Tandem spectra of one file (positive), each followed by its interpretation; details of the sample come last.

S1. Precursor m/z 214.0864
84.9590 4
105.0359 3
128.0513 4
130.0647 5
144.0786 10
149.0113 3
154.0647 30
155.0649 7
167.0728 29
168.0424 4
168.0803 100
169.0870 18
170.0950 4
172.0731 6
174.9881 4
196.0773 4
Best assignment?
Ion formula C13H12NO2+; adduct and structure open. Another ion of the same compound would help confirm this. Estimated probability 0.94. Retention time: 113 s.
Peak assignments: 168.0803 C12H10N+; 167.0728 C12H9N+•; 154.0647 C11H8N+; 130.0647 C9H8N+

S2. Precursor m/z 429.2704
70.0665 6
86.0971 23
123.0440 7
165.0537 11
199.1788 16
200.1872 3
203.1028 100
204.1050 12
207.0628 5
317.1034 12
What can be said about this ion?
Ion C20H37N4O6+, likely [M+H]+ of C20H36N4O6; structure open. Likely class: Polypeptides. Estimated probability 0.99. Retention time: 152 s.
Peak assignments: 203.1028 C8H15N2O4+; 165.0537 C9H9O3+; 123.0440 C7H7O2+; 86.0971 C5H12N+

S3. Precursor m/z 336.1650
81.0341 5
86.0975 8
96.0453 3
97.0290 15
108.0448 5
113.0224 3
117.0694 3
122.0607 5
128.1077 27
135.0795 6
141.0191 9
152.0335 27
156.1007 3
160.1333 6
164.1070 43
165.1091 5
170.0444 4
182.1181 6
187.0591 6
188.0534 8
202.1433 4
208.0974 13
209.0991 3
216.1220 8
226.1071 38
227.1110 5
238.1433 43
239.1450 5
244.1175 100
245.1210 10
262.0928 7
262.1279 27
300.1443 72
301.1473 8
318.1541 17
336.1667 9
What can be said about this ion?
Ion C14H26NO8+, likely [M+H]+ of C14H25NO8; structure open. Estimated probability 0.97. Retention time: 177 s.
Peak assignments: 336.1667 C14H26NO8+ (precursor); 318.1541 C14H24NO7+; 300.1443 C14H22NO6+; 262.1279 C11H20NO6+; 262.0928 C10H16NO7+; 244.1175 C11H18NO5+; 238.1433 C13H20NO3+; 226.1071 C11H16NO4+; 216.1220 C10H18NO4+; 208.0974 C11H14NO3+; 187.0591 C8H11O5+; 182.1181 C10H16NO2+; 170.0444 C7H8NO4+; 164.1070 C10H14NO+; 160.1333 C8H18NO2+; 152.0335 C7H6NO3+; 141.0191 C6H5O4+; 135.0795 C9H11O+; 128.1077 C7H14NO+; 122.0607 C7H8NO+; 108.0448 C6H6NO+; 97.0290 C5H5O2+; 81.0341 C5H5O+

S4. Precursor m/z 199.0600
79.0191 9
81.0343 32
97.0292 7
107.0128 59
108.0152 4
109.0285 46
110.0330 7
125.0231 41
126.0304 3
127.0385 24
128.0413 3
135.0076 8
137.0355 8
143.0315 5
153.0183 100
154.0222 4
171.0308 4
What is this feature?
C9H10O5, [M+H]+: Ethyl gallate or an isomer (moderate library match). CCOC(=O)c1cc(O)c(O)c(O)c1. Compound class: Benzenoids > Benzene and substituted derivatives. Retention time: 193 s.
Peak assignments: 153.0183 C7H5O4+; 127.0385 C6H7O3+; 125.0231 C6H5O3+; 109.0285 C6H5O2+; 97.0292 C5H5O2+; 81.0343 C5H5O+

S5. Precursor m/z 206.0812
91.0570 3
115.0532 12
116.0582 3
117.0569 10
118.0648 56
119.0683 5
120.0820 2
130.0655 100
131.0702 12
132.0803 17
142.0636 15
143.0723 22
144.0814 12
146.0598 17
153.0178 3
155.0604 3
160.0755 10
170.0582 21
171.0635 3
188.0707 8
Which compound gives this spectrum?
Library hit: Indolelactic acid; C11H11NO3; [M+H]+; c1cccc2c(CC(O)C(=O)O)c[nH]c12. Compound class: Organoheterocyclic compounds > Indoles and derivatives. Retention time: 195 s.
Peak assignments: 188.0707 C11H10NO2+; 160.0755 C10H10NO+; 146.0598 C9H8NO+; 144.0814 C10H10N+; 143.0723 C10H9N+•; 132.0803 C9H10N+ from *Cc1c[nH]c2ccccc12; 130.0655 C9H8N+ indolylmethyl (quinolinium); 118.0648 C8H8N+ from *c1c[nH]c2ccccc12; 117.0569 C8H7N+•; 115.0532 C9H7+

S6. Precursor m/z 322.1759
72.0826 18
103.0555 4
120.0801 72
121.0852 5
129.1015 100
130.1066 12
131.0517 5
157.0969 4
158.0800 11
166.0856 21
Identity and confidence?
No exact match. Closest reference: Valylphenylalanine, CC(C)C(N)C(=O)NC(Cc1ccccc1)C(=O)O ([M+H]+ 265.1547), shifted by +57.0215 (+C2H3NO). (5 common, 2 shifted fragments) Ion C16H24N3O4+, neutral C16H23N3O4. The link is tentative. Retention time: 197 s.
Peak assignments: 166.0856 C9H12NO2+; 129.1015 C6H13N2O+; 120.0801 C8H10N+

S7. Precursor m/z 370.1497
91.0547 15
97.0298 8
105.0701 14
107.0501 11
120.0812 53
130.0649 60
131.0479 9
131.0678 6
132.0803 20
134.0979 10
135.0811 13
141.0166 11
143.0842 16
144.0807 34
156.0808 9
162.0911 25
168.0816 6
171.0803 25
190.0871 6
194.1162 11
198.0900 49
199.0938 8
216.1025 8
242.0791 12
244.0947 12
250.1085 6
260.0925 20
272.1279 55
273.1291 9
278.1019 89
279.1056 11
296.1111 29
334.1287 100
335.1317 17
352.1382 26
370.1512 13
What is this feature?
Ion C17H24NO8+, likely [M+H]+ of C17H23NO8; structure open. Likely class: Carboxylic acids and derivatives. Estimated probability 0.98. Retention time: 201 s.
Structure candidates for C17H23NO8 [M+H]+, most likely first: 18% CCOC(=O)C(Cc1ccccc1)NC(=O)C1OC(O)C(O)C(O)C1O (in silico); 82% other
Peak assignments: 370.1512 C17H24NO8+ (precursor); 352.1382 C17H22NO7+; 334.1287 C17H20NO6+; 278.1019 C14H16NO5+; 272.1279 C16H18NO3+; 260.0925 C14H14NO4+; 244.0947 C11H16O6+•; 242.0791 C11H14O6+•; 216.1025 C13H14NO2+; 190.0871 C11H12NO2+; 171.0803 C12H11O+; 168.0816 C12H10N+; 162.0911 C10H12NO+; 156.0808 C11H10N+; 144.0807 C10H10N+; 135.0811 C9H11O+; 132.0803 C9H10N+; 130.0649 C9H8N+; 120.0812 C8H10N+; 105.0701 C8H9+; 91.0547 C7H7+

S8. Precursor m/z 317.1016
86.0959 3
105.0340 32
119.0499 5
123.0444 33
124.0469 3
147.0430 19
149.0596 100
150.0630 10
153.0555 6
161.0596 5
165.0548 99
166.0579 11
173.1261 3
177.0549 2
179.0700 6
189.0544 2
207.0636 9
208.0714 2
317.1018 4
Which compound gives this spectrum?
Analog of 3`,4,4`,5,7-Pentahydroxyflavan (Oc1cc(O)c2c(c1)OC(c1ccc(O)c(O)c1)CC2O); mass difference +26.0157, +C2H2. (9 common, 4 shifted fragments) Ion C17H17O6+, neutral C17H16O6. The formula is firmer than the structure. Retention time: 202 s.
Peak assignments: 317.1018 C17H17O6+ (precursor); 189.0544 C11H9O3+; 179.0700 C10H11O3+; 177.0549 C10H9O3+; 165.0548 C9H9O3+; 161.0596 C10H9O2+; 153.0555 C8H9O3+; 149.0596 C9H9O2+; 147.0430 C9H7O2+; 123.0444 C7H7O2+; 119.0499 C8H7O+

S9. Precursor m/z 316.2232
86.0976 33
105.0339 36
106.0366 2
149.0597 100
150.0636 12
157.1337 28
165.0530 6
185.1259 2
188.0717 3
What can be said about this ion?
Ion C15H30N3O4+, likely [M+H]+ of C15H29N3O4; structure open. Estimated probability 0.95. Retention time: 206 s.
Structure candidates for C15H29N3O4 [M+H]+, most likely first: 12% Ala-Leu-Leu, CC(C)CC(NC(=O)C(CC(C)C)NC(=O)C(C)N)C(=O)O; 5% Ala-Leu-Ile, CCC(C)C(NC(=O)C(CC(C)C)NC(=O)C(C)N)C(=O)O; 4% Ala-Ile-Ile, CCC(C)C(NC(=O)C(NC(=O)C(C)N)C(C)CC)C(=O)O; 4% Ala-Ile-Leu, CCC(C)C(NC(=O)C(C)N)C(=O)NC(CC(C)C)C(=O)O; 75% other
Peak assignments: 157.1337 C8H17N2O+; 149.0597 C9H9O2+; 105.0339 C7H5O+

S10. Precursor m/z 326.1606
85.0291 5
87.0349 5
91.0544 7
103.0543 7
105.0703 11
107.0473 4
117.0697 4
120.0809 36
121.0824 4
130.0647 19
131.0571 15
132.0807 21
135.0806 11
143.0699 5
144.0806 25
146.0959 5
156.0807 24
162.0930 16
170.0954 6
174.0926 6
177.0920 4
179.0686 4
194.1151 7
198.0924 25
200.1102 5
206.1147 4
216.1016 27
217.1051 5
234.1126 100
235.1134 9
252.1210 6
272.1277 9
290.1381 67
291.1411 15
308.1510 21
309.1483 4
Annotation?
Ion C16H24NO6+, likely [M+H]+ of C16H23NO6; structure open. Likely class: Carboxylic acids and derivatives. Estimated probability 0.98. Retention time: 206 s.
Peak assignments: 290.1381 C16H20NO4+; 272.1277 C16H18NO3+; 234.1126 C13H16NO3+; 216.1016 C13H14NO2+; 170.0954 C12H12N+; 156.0807 C11H10N+; 146.0959 C10H12N+; 144.0806 C10H10N+; 143.0699 C7H11O3+; 135.0806 C9H11O+; 132.0807 C9H10N+; 130.0647 C9H8N+; 120.0809 C8H10N+; 117.0697 C9H9+; 105.0703 C8H9+; 103.0543 C8H7+; 91.0544 C7H7+; 85.0291 C4H5O2+

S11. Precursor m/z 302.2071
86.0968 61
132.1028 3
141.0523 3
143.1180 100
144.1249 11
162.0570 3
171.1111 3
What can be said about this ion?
Ion C14H28N3O4+, likely [M+H]+ of C14H27N3O4; structure open. Estimated probability 0.98. Retention time: 208 s.
Structure candidates for C14H27N3O4 [M+H]+, most likely first: 17% Gly-Ile-Ile, CCC(C)C(NC(=O)C(NC(=O)CN)C(C)CC)C(=O)O; 5% Gly-Leu-Ile, CCC(C)C(NC(=O)C(CC(C)C)NC(=O)CN)C(=O)O; 4% Gly-Ile-Leu, CCC(C)C(NC(=O)CN)C(=O)NC(CC(C)C)C(=O)O; 74% other
Peak assignments: 143.1180 C7H15N2O+; 86.0968 C5H12N+

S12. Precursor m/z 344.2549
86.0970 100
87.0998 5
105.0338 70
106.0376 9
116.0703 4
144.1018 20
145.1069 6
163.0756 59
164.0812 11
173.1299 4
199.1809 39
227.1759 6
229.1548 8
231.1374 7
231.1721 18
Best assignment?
Ion C17H34N3O4+, likely [M+H]+ of C17H33N3O4; structure open. Estimated probability 0.99. Retention time: 210 s.
Structure candidates for C17H33N3O4 [M+H]+, most likely first: 6% Leu-Leu-Val, CC(C)CC(N)C(=O)NC(CC(C)C)C(=O)NC(C(=O)O)C(C)C; 3% Ile-Leu-Val, CCC(C)C(N)C(=O)NC(CC(C)C)C(=O)NC(C(=O)O)C(C)C; 3% Leu-Ile-Val, CCC(C)C(NC(=O)C(N)CC(C)C)C(=O)NC(C(=O)O)C(C)C; 88% other
Peak assignments: 231.1721 C14H21N3+•; 229.1548 C11H21N2O3+; 227.1759 C12H23N2O2+; 199.1809 C11H23N2O+; 163.0756 C10H11O2+; 144.1018 C7H14NO2+; 116.0703 C5H10NO2+; 105.0338 C7H5O+; 86.0970 C5H12N+

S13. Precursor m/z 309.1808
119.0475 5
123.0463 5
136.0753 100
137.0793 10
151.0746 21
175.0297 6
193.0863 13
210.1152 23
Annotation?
Ion C16H25N2O4+, likely [M+H]+ of C16H24N2O4; structure open. Likely class: Carboxylic acids and derivatives. Estimated probability 0.98. Retention time: 215 s.
Structure candidates for C16H24N2O4 [M+H]+, most likely first: 20% CCOC(=O)C(Cc1ccc(O)cc1)NC(=O)C(N)C(C)C (in silico); 80% other
Peak assignments: 210.1152 C14H14N2+•; 193.0863 C11H13O3+; 151.0746 C9H11O2+; 136.0753 C8H10NO+

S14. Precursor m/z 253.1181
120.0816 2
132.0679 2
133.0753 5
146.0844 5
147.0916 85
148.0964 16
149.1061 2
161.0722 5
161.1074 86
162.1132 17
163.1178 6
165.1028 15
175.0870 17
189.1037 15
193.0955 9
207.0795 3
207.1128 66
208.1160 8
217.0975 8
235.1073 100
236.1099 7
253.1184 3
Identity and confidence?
Ion C12H17N2O4+, likely [M+H]+ of C12H16N2O4; structure open. Likely class: Diazines. Estimated probability 1.00. Retention time: 216 s.
Structure candidates for C12H16N2O4 [M+H]+, most likely first: 43% 3-ethyl-2,5-pyrazinedipropanoic acid, CCc1nc(CCC(=O)O)cnc1CCC(=O)O; 11% Cc1nc(CCC(=O)O)c(C)nc1CCC(=O)O; 3% O=C(O)CCCc1cnc(CCCC(=O)O)cn1 (in silico); 43% other
Peak assignments: 253.1184 C12H17N2O4+ (precursor); 235.1073 C12H15N2O3+; 217.0975 C12H13N2O2+; 207.1128 C11H15N2O2+; 175.0870 C10H11N2O+; 165.1028 C9H13N2O+; 161.1074 C10H13N2+; 147.0916 C9H11N2+; 133.0753 C8H9N2+

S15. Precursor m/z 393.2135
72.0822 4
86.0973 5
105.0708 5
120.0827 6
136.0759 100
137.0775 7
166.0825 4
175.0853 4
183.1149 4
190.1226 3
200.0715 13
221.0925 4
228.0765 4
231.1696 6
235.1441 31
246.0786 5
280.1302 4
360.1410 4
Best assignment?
Ion C19H29N4O5+, likely [M+H]+ of C19H28N4O5; structure open. Estimated probability 0.91. Retention time: 216 s.
Peak assignments: 235.1441 C13H19N2O2+; 231.1696 C11H23N2O3+; 221.0925 C11H13N2O3+; 200.0715 C12H10NO2+; 166.0825 C4H12N3O4+; 136.0759 C8H10NO+; 86.0973 C5H12N+

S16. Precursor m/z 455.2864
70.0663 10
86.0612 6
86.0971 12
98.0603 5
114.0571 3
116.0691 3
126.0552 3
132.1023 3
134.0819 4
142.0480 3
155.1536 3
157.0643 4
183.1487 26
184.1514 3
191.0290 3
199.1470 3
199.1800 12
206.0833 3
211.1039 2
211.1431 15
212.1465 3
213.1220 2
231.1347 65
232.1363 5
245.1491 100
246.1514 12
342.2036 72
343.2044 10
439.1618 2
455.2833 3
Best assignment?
Ion C22H39N4O6+, likely [M+H]+ of C22H38N4O6; structure open. Estimated probability 0.99. Retention time: 221 s.
Peak assignments: 455.2833 C22H39N4O6+ (precursor); 245.1491 C11H21N2O4+; 231.1347 C10H19N2O4+; 211.1431 C11H19N2O2+; 199.1800 C11H23N2O+; 183.1487 C10H19N2O+; 134.0819 C5H12NO3+; 98.0603 C5H8NO+; 86.0971 C5H12N+

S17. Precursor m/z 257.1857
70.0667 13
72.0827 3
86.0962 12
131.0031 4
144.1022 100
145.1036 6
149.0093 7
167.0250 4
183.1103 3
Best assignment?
Ion C13H25N2O3+, likely [M+H]+ of C13H24N2O3; structure open. Likely class: Carboxylic acids and derivatives. Estimated probability 0.99. Retention time: 223 s.
Structure candidates for C13H24N2O3 [M+H]+, most likely first: 8% CCOC(=O)C1CCCN1C(=O)C(N)C(C)CC; 7% CCOC(=O)C1CCCN1C(=O)C(N)CC(C)C (in silico); 85% other
Peak assignments: 144.1022 C7H14NO2+; 86.0962 C5H12N+

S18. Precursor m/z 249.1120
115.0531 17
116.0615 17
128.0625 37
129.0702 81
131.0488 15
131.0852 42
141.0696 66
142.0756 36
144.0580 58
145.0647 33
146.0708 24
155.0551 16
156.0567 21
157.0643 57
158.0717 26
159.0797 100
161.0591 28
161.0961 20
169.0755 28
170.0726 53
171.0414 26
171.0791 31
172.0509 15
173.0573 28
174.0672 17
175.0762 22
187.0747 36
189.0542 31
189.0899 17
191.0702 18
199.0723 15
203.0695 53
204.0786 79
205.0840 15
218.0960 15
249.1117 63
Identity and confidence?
Ion formula C14H17O4+; adduct and structure open. Estimated probability 1.00. Retention time: 228 s.
Peak assignments: 249.1117 C14H17O4+ (precursor); 204.0786 C12H12O3+•; 203.0695 C12H11O3+; 191.0702 C11H11O3+; 189.0542 C11H9O3+; 187.0747 C12H11O2+; 175.0762 C11H11O2+; 174.0672 C11H10O2+•; 172.0509 C11H8O2+•; 170.0726 C12H10O+•; 161.0961 C11H13O+; 161.0591 C10H9O2+; 159.0797 C11H11O+; 158.0717 C11H10O+•; 157.0643 C11H9O+; 156.0567 C11H8O+•; 145.0647 C10H9O+; 141.0696 C11H9+; 131.0852 C10H11+; 131.0488 C9H7O+; 129.0702 C10H9+; 128.0625 C10H8+•; 116.0615 C9H8+•

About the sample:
Source given for the study: food metagenome
Mass spectrometer: maXis
Material: Lorimar 2014 80% Sangiovese, 15% Merlot, 5 % Cabernet Sauvignon-15.3% ABV
Method: dilution 1x
Project: GFOP - subsets - Qemistree
Keywords: food, global foodomics
